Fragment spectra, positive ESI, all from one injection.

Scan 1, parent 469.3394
81.0702, 7% C6H9+
98.0966, 7% C6H12N+
100.1123, 16% C6H14N+
111.0443, 4%
128.0708, 4% C6H10NO2+
182.1541, 4%
207.1493, 11% C12H19N2O+
208.1335, 8% C12H18NO2+
209.1647, 10% C12H21N2O+
210.1494, 13% C12H20NO2+
224.1761, 4%
225.1599, 3%
226.1437, 10% C12H20NO3+
324.2649, 19% C18H34N3O2+
336.2291, 5% C18H30N3O3+
433.1521, 4%
433.3177, 29% C24H41N4O3+
451.3287, 100% C24H43N4O4+
469.3389, 75% precursor
Best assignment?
Likely formula C24H44N4O5 ([M+H]+, ion C24H45N4O5+). Class: Lactams. Elutes at 3.9 min.

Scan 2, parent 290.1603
81.0702, 3%
101.0599, 17% C5H9O2+
109.0650, 18% C7H9O+
111.0443, 15% C6H7O2+
121.1013, 9% C9H13+
123.0807, 7%
123.1169, 4% C9H15+
127.0755, 30% C7H11O2+
139.1119, 16% C9H15O+
149.0962, 4%
157.1226, 6% C9H17O2+
167.1070, 18% C10H15O2+
169.0862, 100% C9H13O3+
181.1223, 4%
185.1174, 14% C10H17O3+
191.1067, 3%
195.1012, 4% C11H15O3+
209.1176, 7% C12H17O3+
219.1014, 4%
227.0948, 3%
227.1282, 29% C12H19O4+
237.1123, 8% C13H17O4+
241.1073, 4% C12H17O5+
255.0865, 4%
255.1229, 12% C13H19O5+
272.1660, 3%
273.1335, 16% C13H21O6+
Identity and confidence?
The ion is C13H24NO6+. Elutes at 4.0 min.

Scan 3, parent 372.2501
100.0758, 4% C5H10NO+
100.1122, 20% C6H14N+
111.0442, 8% C6H7O2+
128.0708, 15% C6H10NO2+
140.0709, 7% C7H10NO2+
182.1542, 25% C11H20NO+
209.1653, 8% C12H21N2O+
210.1492, 100% C12H20NO2+
224.1299, 5%
227.1758, 13% C12H23N2O2+
228.1599, 21% C12H22NO3+
245.1862, 9% C12H25N2O3+
273.1126, 4%
291.1234, 6%
308.2336, 8% C17H30N3O2+
309.1339, 4%
319.1179, 6%
337.1288, 10%
337.2126, 37% C18H29N2O4+
340.2600, 13%
354.2392, 15% C18H32N3O4+
355.1399, 5%
355.2229, 17% C18H31N2O5+
372.2510, 12% precursor
Identity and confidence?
Likely formula C18H33N3O5 ([M+H]+, ion C18H34N3O5+). Elutes at 4.0 min.

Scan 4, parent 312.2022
83.0494, 5% C5H7O+
87.0443, 100% C4H7O2+
89.0598, 5% C4H9O2+
100.1122, 3%
111.0443, 5% C6H7O2+
124.0757, 5%
131.0705, 7% C6H11O3+
138.0913, 3%
143.0711, 4%
175.0969, 25%
189.0910, 4%
196.1339, 5% C11H18NO2+
203.0897, 4%
203.1071, 3%
220.0965, 4%
231.1036, 4%
231.1387, 4%
234.1123, 5%
248.1275, 5%
249.1107, 5%
252.1257, 4%
259.0969, 5%
259.1330, 4%
263.1496, 6% C12H23O6+
266.1031, 6%
266.1402, 4%
270.1333, 4%
276.1252, 5%
277.1080, 8%
277.1444, 5%
280.1183, 5%
280.1770, 4%
294.0991, 8%
294.1349, 12%
295.1206, 11%
295.1562, 12%
What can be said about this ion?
Likely formula C13H26O7 ([M+NH4]+, ion C13H30NO7+). Elutes at 4.0 min.

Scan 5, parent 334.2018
105.0702, 2% C8H9+
107.0856, 1% C8H11+
109.0648, 2% C7H9O+
133.0651, 5% C9H9O+
137.0602, 1% C8H9O2+
142.0868, 2% C7H12NO2+
151.0756, 2% C9H11O2+
165.0917, 1% C10H13O2+
175.0755, 1% C11H11O2+
179.0701, 3% C10H11O3+
190.1594, 4% C13H20N+
193.0862, 2% C11H13O3+
197.0811, 3% C10H13O4+
207.1022, 2% C12H15O3+
211.0959, 2% C11H15O4+
215.1283, 2% C11H19O4+
221.0820, 2% C12H13O4+
234.1492, 2% C14H20NO2+
235.0974, 2% C13H15O4+
239.0924, 2%
249.0766, 1%
253.1075, 4%
267.0873, 2%
271.1178, 2%
272.2010, 6% C18H26NO+
281.1025, 3%
281.1393, 1%
285.0978, 2%
288.1266, 1%
288.1974, 1%
299.1132, 5%
299.1487, 2%
316.1269, 2%
316.1578, 3%
316.1924, 5%
334.2025, 100% precursor
Identity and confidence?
The ion is C19H28NO4+. Elutes at 4.1 min.

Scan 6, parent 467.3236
96.0809, 39% C6H10N+
97.0649, 14% C6H9O+
100.1123, 10% C6H14N+
128.0709, 7% C6H10NO2+
182.1540, 7% C11H20NO+
209.1653, 11% C12H21N2O+
210.1492, 46% C12H20NO2+
224.1283, 4%
227.1755, 10% C12H23N2O2+
228.1601, 3%
244.2027, 3%
336.2287, 8% C18H30N3O3+
337.2132, 20% C18H29N2O4+
354.2392, 45% C18H32N3O4+
385.1232, 4%
403.1422, 4%
431.1344, 3%
449.1441, 4%
449.3129, 100% C24H41N4O4+
467.3233, 20% precursor
Which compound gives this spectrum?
Likely formula C24H42N4O5 ([M+H]+, ion C24H43N4O5+). Elutes at 4.1 min.

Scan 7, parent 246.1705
83.0494, 3%
86.0966, 65% C5H12N+
87.0807, 10% C5H11O+
100.0758, 5% C5H10NO+
104.1071, 16% C5H14NO+
111.0442, 20% C6H7O2+
112.0759, 8% C6H10NO+
115.0756, 6% C6H11O2+
128.0708, 12% C6H10NO2+
129.0548, 6% C6H9O3+
140.0707, 8%
143.0704, 4%
168.1385, 21% C10H18NO+
169.0862, 4% C9H13O3+
172.0972, 8% C8H14NO3+
186.1491, 28% C10H20NO2+
196.1335, 55% C11H18NO2+
211.0970, 4%
214.1097, 23%
214.1440, 100% C11H20NO3+
229.1072, 4%
246.1688, 7% precursor
Identity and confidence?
The ion is C12H24NO4+. Elutes at 4.1 min.

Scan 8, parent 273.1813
96.0808, 57% C6H10N+
97.0648, 4%
100.0757, 12% C5H10NO+
111.0441, 9% C6H7O2+
114.0914, 100% C6H12NO+
128.0706, 19% C6H10NO2+
129.0910, 42% C7H13O2+
146.1176, 15% C7H16NO2+
178.1227, 15% C11H16NO+
180.1383, 9% C11H18NO+
206.1177, 50% C12H16NO2+
224.1283, 81% C12H18NO3+
228.1595, 39% C12H22NO3+
256.1544, 85% C13H22NO4+
273.1811, 19% precursor
Identity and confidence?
Likely formula C13H24N2O4 ([M+H]+, ion C13H25N2O4+). Class: Fatty Acyls. Elutes at 4.2 min.
Structure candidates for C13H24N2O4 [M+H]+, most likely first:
COC(=O)CCCCCNC(=O)CCCCC(N)=O (in silico) (0.19)
something else (0.81)

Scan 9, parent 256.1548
96.0809, 65% C6H10N+
97.0650, 6% C6H9O+
111.0445, 4%
114.0915, 100% C6H12NO+
124.0758, 3%
129.0911, 27% C7H13O2+
146.1174, 3%
150.0914, 3%
164.0702, 4%
178.0859, 7% C10H12NO2+
178.1227, 18% C11H16NO+
180.1387, 6% C11H18NO+
182.0811, 10% C9H12NO3+
192.1015, 3%
196.0963, 9% C10H14NO3+
206.0818, 4%
206.1178, 40% C12H16NO2+
210.1126, 20% C11H16NO3+
221.1170, 6% C13H17O3+
224.0941, 10%
224.1284, 39% C12H18NO3+
228.1597, 37% C12H22NO3+
238.1085, 10%
238.1418, 5%
239.0918, 3%
256.1544, 7% precursor
Annotation?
The ion is C13H22NO4+. Elutes at 4.2 min.

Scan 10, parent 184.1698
79.0545, 3% C6H7+
81.0701, 7% C6H9+
83.0857, 7% C6H11+
93.0700, 8% C7H9+
95.0857, 2% C7H11+
97.0649, 8% C6H9O+
107.0856, 7% C8H11+
109.1013, 2% C8H13+
121.1013, 10% C9H13+
124.0758, 2%
138.0912, 2%
141.0740, 2%
149.1327, 24% C11H17+
152.0707, 2%
166.1229, 1%
167.1433, 1%
184.1698, 100% precursor
Annotation?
The ion is C11H22NO+. Elutes at 4.2 min.

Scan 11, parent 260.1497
97.0651, 3%
99.0443, 4% C5H7O2+
100.0758, 100% C5H10NO+
101.0599, 4% C5H9O2+
109.0648, 4%
111.0444, 6% C6H7O2+
115.0755, 16% C6H11O2+
119.0857, 4% C9H11+
123.0805, 7%
126.0915, 11% C7H12NO+
137.0964, 4%
151.0755, 8% C9H11O2+
161.0715, 4%
164.1073, 10% C10H14NO+
165.0547, 4%
165.0911, 4% C10H13O2+
167.0706, 4%
168.1022, 9% C9H14NO2+
169.0860, 4% C9H13O3+
179.1071, 9% C11H15O2+
182.1177, 10% C10H16NO2+
183.1019, 3%
186.1130, 5% C9H16NO3+
192.1021, 30% C11H14NO2+
197.1175, 4%
200.1282, 44% C10H18NO3+
207.1022, 8% C12H15O3+
207.1378, 4%
210.1127, 29% C11H16NO3+
214.1436, 10% C11H20NO3+
225.0779, 5%
225.1125, 15% C12H17O4+
228.1236, 7% C11H18NO4+
242.1391, 22% C12H20NO4+
243.0850, 4%
243.1239, 8% C12H19O5+
Best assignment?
Likely formula C12H21NO5 ([M+H]+, ion C12H22NO5+). Elutes at 4.2 min.
Structure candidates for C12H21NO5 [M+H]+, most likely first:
O=C(O)CCCCCC(=O)NCCCCC(=O)O (in silico) (0.11)
6-(5-carboxypentylamino)-6-oxohexanoic acid, O=C(O)CCCCCNC(=O)CCCCC(=O)O (0.04)
CC(C)C(NC(=O)CCCCCC(=O)O)C(=O)O (in silico) (0.03)
something else (0.82)

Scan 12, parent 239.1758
100.1122, 19% C6H14N+
112.1122, 100% C7H14N+
221.1652, 6% C13H21N2O+
239.1757, 16% precursor
Identity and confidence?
Likely formula C13H22N2O2 ([M+H]+, ion C13H23N2O2+). Elutes at 4.3 min.

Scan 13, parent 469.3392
83.0857, 3%
95.0493, 3%
100.1122, 27% C6H14N+
109.0651, 3%
111.0441, 3%
123.0804, 3%
126.0913, 3%
163.0755, 3%
167.1182, 3%
168.1025, 12% C9H14NO2+
182.1543, 6% C11H20NO+
207.1493, 6% C12H19N2O+
208.1335, 4% C12H18NO2+
209.1653, 9% C12H21N2O+
210.1500, 8% C12H20NO2+
226.1449, 8% C12H20NO3+
227.1762, 3%
243.1712, 4% C12H23N2O3+
253.1554, 3%
324.2657, 3%
341.1397, 3%
345.1342, 3%
380.1793, 3%
387.1449, 4%
409.3187, 3%
416.2005, 7%
433.1523, 4%
433.3179, 13% C24H41N4O3+
451.1657, 4%
451.3286, 89% C24H43N4O4+
469.3394, 100% precursor
Best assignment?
Likely formula C24H44N4O5 ([M+H]+, ion C24H45N4O5+). Elutes at 4.4 min.

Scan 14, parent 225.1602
98.0965, 100% C6H12N+
100.0758, 10% C5H10NO+
111.0442, 6% C6H7O2+
128.0707, 14% C6H10NO2+
180.1385, 22% C11H18NO+
208.1335, 35% C12H18NO2+
225.1605, 8% precursor
What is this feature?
The ion is C12H21N2O2+. Elutes at 4.4 min.

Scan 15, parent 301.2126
81.0701, 9% C6H9+
97.0649, 8% C6H9O+
98.0966, 100% C6H12N+
100.0758, 6% C5H10NO+
100.1123, 8% C6H14N+
107.0855, 7% C8H11+
109.0649, 7% C7H9O+
111.0442, 11% C6H7O2+
123.0806, 6%
128.0707, 12% C6H10NO2+
133.1016, 8% C10H13+
135.0809, 6% C9H11O+
149.0964, 7% C10H13O+
156.1385, 11% C9H18NO+
163.0757, 6% C10H11O2+
164.1435, 8% C11H18N+
169.0864, 14% C9H13O3+
177.0912, 8%
182.1542, 8% C11H20NO+
191.1066, 6% C12H15O2+
195.1013, 6%
198.1493, 8% C11H20NO2+
205.0867, 6%
208.1334, 19% C12H18NO2+
210.1494, 8% C12H20NO2+
219.1010, 7%
223.0962, 8%
225.1601, 32% C12H21N2O2+
226.1441, 10% C12H20NO3+
228.1592, 10% C12H22NO3+
237.1113, 8%
256.1905, 7% C14H26NO3+
265.1073, 11%
283.1093, 6%
283.2024, 8% C15H27N2O3+
284.1858, 62% C15H26NO4+
Which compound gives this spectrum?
The ion is C15H29N2O4+. Elutes at 4.4 min.

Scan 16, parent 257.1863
81.0701, 6% C6H9+
98.0965, 100% C6H12N+
100.0758, 5% C5H10NO+
111.0442, 5% C6H7O2+
128.0707, 9% C6H10NO2+
180.1384, 5% C11H18NO+
208.1335, 21% C12H18NO2+
212.1647, 11% C12H22NO2+
222.1492, 5% C13H20NO2+
225.1600, 5% C12H21N2O2+
240.1598, 16% C13H22NO3+
Annotation?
Likely formula C13H24N2O3 ([M+H]+, ion C13H25N2O3+). Elutes at 4.4 min.

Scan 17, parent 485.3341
95.0494, 6% C6H7O+
96.0811, 9% C6H10N+
97.0651, 6% C6H9O+
100.1121, 11% C6H14N+
109.0650, 9% C7H9O+
111.0444, 8% C6H7O2+
114.0916, 100% C6H12NO+
125.0599, 5% C7H9O2+
128.0709, 14% C6H10NO2+
140.0705, 5% C7H10NO2+
147.0805, 8% C10H11O+
161.0968, 7% C11H13O+
165.0914, 6% C10H13O2+
171.0814, 5% C12H11O+
179.0704, 5% C10H11O3+
182.1541, 14% C11H20NO+
187.0756, 5% C12H11O2+
206.1181, 5% C12H16NO2+
209.1648, 8% C12H21N2O+
210.1494, 88% C12H20NO2+
224.1281, 8% C12H18NO3+
227.1751, 9% C12H23N2O2+
228.1598, 15% C12H22NO3+
241.1550, 28% C12H21N2O3+
245.1867, 8% C12H25N2O3+
337.2128, 31% C18H29N2O4+
340.2589, 6% C18H34N3O3+
355.2252, 16% C21H29N3O2+•
357.1332, 6%
357.2864, 5% C18H37N4O3+
403.1404, 6%
449.1435, 5%
449.3105, 5%
450.1407, 5%
467.3233, 31% C24H43N4O5+
485.3333, 67% precursor
Annotation?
Likely formula C24H44N4O6 ([M+H]+, ion C24H45N4O6+). Elutes at 4.5 min.

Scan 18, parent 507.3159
83.0496, 2% C5H7O+
91.0543, 2% C7H7+
93.0698, 2% C7H9+
95.0491, 4% C6H7O+
109.0651, 4% C7H9O+
121.0650, 2% C8H9O+
123.0805, 3%
125.0600, 2% C7H9O2+
133.0643, 2% C9H9O+
135.0809, 2% C9H11O+
136.0745, 2% C6H8N4+•
137.0595, 2% C8H9O2+
145.0651, 2% C10H9O+
147.0819, 2%
149.0600, 2% C9H9O2+
159.0808, 2% C11H11O+
161.0960, 2% C11H13O+
163.0755, 2% C10H11O2+
165.0900, 2% C8H11N3O+•
167.0705, 2% C9H11O3+
173.0968, 3% C12H13O+
177.0912, 3% C11H13O2+
185.0964, 2% C13H13O+
197.0975, 2%
199.0750, 3% C13H11O2+
209.1315, 2%
212.1172, 2% C13H17NaO+•
261.1277, 2% C19H17O+
295.1330, 3%
379.2675, 11% C18H36N4NaO3+
403.7689, 2%
426.1628, 2%
443.1804, 3%
489.1928, 5%
489.3067, 3% C24H42N4NaO5+
507.3165, 100% precursor
Annotation?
Likely formula C24H44N4O6 ([M+Na]+, ion C24H44N4NaO6+). Another ion of the same compound would help confirm this. Elutes at 4.5 min.

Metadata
Source given for the study: environmental samples
MS platform: Q Exactive
Extract: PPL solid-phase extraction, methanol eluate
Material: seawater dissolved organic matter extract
Setting: dark incubation experiment
Project: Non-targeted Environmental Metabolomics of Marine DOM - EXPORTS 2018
